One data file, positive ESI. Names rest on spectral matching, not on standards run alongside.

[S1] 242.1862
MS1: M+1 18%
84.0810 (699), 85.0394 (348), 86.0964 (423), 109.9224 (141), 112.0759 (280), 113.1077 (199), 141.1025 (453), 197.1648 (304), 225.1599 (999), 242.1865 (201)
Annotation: Composition C12H24N3O2+; not identified further. Estimated probability 0.98. Eluted at 5.8 min. CE 50.
Annotated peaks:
84.0810: C5H10N+
85.0394: C3H5N2O+
86.0964: C5H12N+
112.0759: C6H10NO+
113.1077: C6H13N2+
141.1025: C7H13N2O+
197.1648: C11H21N2O+ loss of CH3NO
225.1599: C12H21N2O2+ loss of NH3
242.1865: C12H24N3O2+ (precursor)

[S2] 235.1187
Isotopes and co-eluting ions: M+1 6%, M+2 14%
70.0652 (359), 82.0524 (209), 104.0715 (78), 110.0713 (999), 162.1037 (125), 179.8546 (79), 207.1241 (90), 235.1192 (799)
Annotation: Level 2: Cyclo(his-pro) | C11H14N4O2 | [M+H]+ | [nH]1cncc1CC1NC(=O)C2CCCN2C1=O. Belongs to Organic acids and derivatives > Carboxylic acids and derivatives. Eluted at 5.8 min. CE 50.
Annotated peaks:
70.0652: C4H8N+
110.0713: C5H8N3+
207.1241: C10H15N4O+ loss of CO
235.1192: C11H15N4O2+ (precursor)

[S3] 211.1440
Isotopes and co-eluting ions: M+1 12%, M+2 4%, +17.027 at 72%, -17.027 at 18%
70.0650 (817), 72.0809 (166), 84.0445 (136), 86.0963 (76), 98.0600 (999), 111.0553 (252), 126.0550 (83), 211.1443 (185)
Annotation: Composition C11H19N2O2+; not identified further. Likely class: Carboxylic acids and derivatives. Estimated probability 1.00. Eluted at 5.8 min. CE 50.
Annotated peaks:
70.0650: C4H8N+
72.0809: C4H10N+
84.0445: C4H6NO+
86.0963: C5H12N+
98.0600: C5H8NO+
111.0553: C5H7N2O+
126.0550: C6H8NO2+ loss of C5H11N
211.1443: C11H19N2O2+ (precursor)

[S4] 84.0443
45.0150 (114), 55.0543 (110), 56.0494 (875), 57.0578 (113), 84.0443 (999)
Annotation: Composition C4H6NO+; not identified further. Estimated probability 0.97. Eluted at 5.8 min. CE 50.
Annotated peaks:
56.0494: C3H6N+ loss of CO
84.0443: C4H6NO+ (precursor)

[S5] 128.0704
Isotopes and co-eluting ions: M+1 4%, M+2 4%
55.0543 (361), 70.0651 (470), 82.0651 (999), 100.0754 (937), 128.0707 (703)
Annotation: Composition C6H10NO2+; not identified further. Estimated probability 0.99. Eluted at 5.8 min. CE 50.
Chance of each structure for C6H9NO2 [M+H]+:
5,6,7,7a-tetrahydro-3H-pyrrolo[1,2-c][1,3]oxazol-1-one, O=C1OCN2CCCC12, p=0.21
none of these, p=0.79
Annotated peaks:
55.0543: C4H7+ loss of C2H3NO2
70.0651: C4H8N+ loss of C2H2O2
82.0651: C5H8N+ loss of CH2O2
100.0754: C5H10NO+ loss of CO
128.0707: C6H10NO2+ (precursor)

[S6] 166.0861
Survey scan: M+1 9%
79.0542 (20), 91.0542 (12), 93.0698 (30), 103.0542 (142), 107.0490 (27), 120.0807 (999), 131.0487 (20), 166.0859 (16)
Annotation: Putatively Phenylalanine (C9H11NO2, [M+H]+): C(c1ccccc1)C(N)C(=O)O. Compound class: Organic acids and derivatives > Carboxylic acids and derivatives. Eluted at 5.8 min. CE 50.
Annotated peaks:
79.0542: C6H7+ loss of C3H5NO2
91.0542: C7H7+ loss of C2H5NO2
93.0698: C7H9+ loss of C2H3NO2
103.0542: C8H7+ loss of CH5NO2
107.0490: C7H7O+ loss of C2H5NO
120.0807: C8H10N+ loss of CH2O2
131.0487: C9H7O+ loss of H2O + NH3
166.0859: C9H12NO2+ (precursor)

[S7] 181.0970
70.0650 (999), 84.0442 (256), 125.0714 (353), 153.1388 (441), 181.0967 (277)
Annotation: Composition C9H13N2O2+; not identified further. Estimated probability 1.00. Eluted at 5.8 min. CE 50.
Chance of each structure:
CC=C1NC(=O)C2CCCN2C1=O as [M+H]+, p=0.07
O=C(O)CCC1NC(=O)C2CCCN12 as [M+H-H2O]+ (in silico), p=0.03
none of these, p=0.90
Annotated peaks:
70.0650: C4H8N+
84.0442: C4H6NO+ loss of C5H7NO
125.0714: C6H9N2O+ loss of C3H4O
181.0967: C9H13N2O2+ (precursor)

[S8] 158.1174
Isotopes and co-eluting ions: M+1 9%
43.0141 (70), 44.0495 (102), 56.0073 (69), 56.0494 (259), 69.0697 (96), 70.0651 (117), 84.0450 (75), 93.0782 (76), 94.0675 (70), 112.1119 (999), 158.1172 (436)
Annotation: C8H16NO2+; most likely C8H15NO2 as [M+H]+. No structure assigned. Likely class: Carboxylic acids and derivatives. Estimated probability 0.84. Eluted at 5.8 min. CE 50.
Chance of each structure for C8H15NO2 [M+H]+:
2-(ethenylamino)-4-methylpentanoic acid, C=CNC(CC(C)C)C(=O)O, p=0.15
2-methyl-4-(2-methylpropyl)-1,3-oxazolidin-5-one, CC(C)CC1NC(C)OC1=O, p=0.09
2-(pentylideneamino)propanoic acid, CCCCC=NC(C)C(=O)O, p=0.06
C=CNC(C(=O)O)C(C)CC (in silico), p=0.05
none of these, p=0.65
Annotated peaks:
44.0495: C2H6N+
56.0494: C3H6N+
69.0697: C5H9+ loss of C3H7NO2
70.0651: C4H8N+ loss of C4H8O2
84.0450: C4H6NO+ loss of C4H10O
112.1119: C7H14N+ loss of CH2O2
158.1172: C8H16NO2+ (precursor)

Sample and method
Mass spectrometer: Thermo Orbitrap Exploris 240
Run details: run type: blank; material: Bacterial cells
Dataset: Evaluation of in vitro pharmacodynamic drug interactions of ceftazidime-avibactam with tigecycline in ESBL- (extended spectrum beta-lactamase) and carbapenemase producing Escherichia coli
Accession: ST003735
